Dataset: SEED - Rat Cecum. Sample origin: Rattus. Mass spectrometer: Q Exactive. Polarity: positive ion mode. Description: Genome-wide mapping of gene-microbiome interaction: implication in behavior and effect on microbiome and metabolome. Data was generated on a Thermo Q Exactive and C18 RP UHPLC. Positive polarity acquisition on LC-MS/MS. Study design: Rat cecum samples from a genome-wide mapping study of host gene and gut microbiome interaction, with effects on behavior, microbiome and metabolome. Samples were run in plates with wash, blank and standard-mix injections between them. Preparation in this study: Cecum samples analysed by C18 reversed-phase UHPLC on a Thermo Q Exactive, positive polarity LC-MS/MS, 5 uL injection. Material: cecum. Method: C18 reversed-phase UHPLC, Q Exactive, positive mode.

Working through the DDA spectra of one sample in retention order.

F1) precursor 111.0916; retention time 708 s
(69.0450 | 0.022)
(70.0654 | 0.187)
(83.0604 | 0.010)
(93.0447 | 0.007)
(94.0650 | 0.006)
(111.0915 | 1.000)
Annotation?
The ion is C6H11N2+. Estimated probability 1.00.
Assigned peaks: 69.0450 = C3H5N2+; 70.0654 = C4H8N+; 83.0604 = C4H7N2+; 111.0915 = C6H11N2+ precursor

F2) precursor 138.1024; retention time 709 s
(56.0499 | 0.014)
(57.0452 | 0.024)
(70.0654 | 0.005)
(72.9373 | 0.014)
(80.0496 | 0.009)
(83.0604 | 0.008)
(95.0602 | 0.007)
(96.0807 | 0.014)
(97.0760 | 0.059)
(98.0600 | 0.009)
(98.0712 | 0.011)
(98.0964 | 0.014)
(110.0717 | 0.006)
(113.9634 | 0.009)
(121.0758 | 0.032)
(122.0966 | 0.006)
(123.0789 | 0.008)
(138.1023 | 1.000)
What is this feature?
The ion is C7H12N3+. Estimated probability 1.00.
Assigned peaks: 56.0499 = C3H6N+; 57.0452 = C2H5N2+; 70.0654 = C4H8N+; 80.0496 = C5H6N+; 83.0604 = C4H7N2+; 95.0602 = C5H7N2+; 96.0807 = C6H10N+; 97.0760 = C5H9N2+; 98.0712 = C4H8N3+; 98.0964 = C6H12N+; 110.0717 = C5H8N3+; 121.0758 = C7H9N2+; 138.1023 = C7H12N3+ precursor

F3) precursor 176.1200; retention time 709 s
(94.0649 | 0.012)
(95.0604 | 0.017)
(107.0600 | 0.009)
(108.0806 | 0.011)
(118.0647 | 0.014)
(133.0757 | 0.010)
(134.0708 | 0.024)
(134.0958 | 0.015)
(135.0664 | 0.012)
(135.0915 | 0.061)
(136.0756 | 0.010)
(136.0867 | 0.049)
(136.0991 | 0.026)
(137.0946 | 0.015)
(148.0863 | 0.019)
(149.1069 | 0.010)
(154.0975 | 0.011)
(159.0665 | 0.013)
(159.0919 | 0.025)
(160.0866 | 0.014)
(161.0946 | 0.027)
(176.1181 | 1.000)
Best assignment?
The ion is C10H14N3+. Estimated probability 0.92.
Assigned peaks: 94.0649 = C6H8N+; 95.0604 = C5H7N2+; 107.0600 = C6H7N2+; 108.0806 = C7H10N+; 118.0647 = C8H8N+; 133.0757 = C8H9N2+; 134.0708 = C7H8N3+; 134.0958 = C9H12N+; 135.0915 = C8H11N2+; 136.0867 = C7H10N3+; 136.0991 = C8H12N2+•; 137.0946 = C7H11N3+•; 148.0863 = C8H10N3+; 149.1069 = C9H13N2+; 159.0919 = C10H11N2+; 160.0866 = C9H10N3+; 161.0946 = C9H11N3+•; 176.1181 = C10H14N3+ precursor

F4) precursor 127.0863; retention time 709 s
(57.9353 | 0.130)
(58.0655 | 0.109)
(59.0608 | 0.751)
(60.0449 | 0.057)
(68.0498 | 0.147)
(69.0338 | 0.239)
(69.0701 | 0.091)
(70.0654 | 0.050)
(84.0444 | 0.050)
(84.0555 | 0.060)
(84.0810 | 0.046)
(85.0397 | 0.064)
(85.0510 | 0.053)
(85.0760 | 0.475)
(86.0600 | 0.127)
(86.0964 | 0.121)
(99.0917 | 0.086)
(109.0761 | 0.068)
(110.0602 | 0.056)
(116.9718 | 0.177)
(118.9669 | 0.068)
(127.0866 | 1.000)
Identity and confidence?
C6H11N2O+; most likely C6H10N2O as [M+H]+. No structure assigned. Estimated probability 0.91.
Possible structures for C6H10N2O [M+H]+ (probability): 2,4-dimethyl-4,5-dihydro-1H-pyrimidin-6-one, CC1=NC(C)CC(=O)N1 (45%); 2-methyl-1,4,5,6-tetrahydro-1,3-diazepin-7-one, CC1=NCCCC(=O)N1 (6%); none of these (49%)
Assigned peaks: 58.0655 = C3H8N+; 59.0608 = C2H7N2+; 60.0449 = C2H6NO+; 68.0498 = C4H6N+; 69.0338 = C4H5O+; 69.0701 = C5H9+; 70.0654 = C4H8N+; 84.0444 = C4H6NO+; 84.0810 = C5H10N+; 85.0397 = C3H5N2O+; 85.0760 = C4H9N2+; 86.0600 = C4H8NO+; 99.0917 = C5H11N2+; 109.0761 = C6H9N2+; 110.0602 = C6H8NO+; 127.0866 = C6H11N2O+ precursor
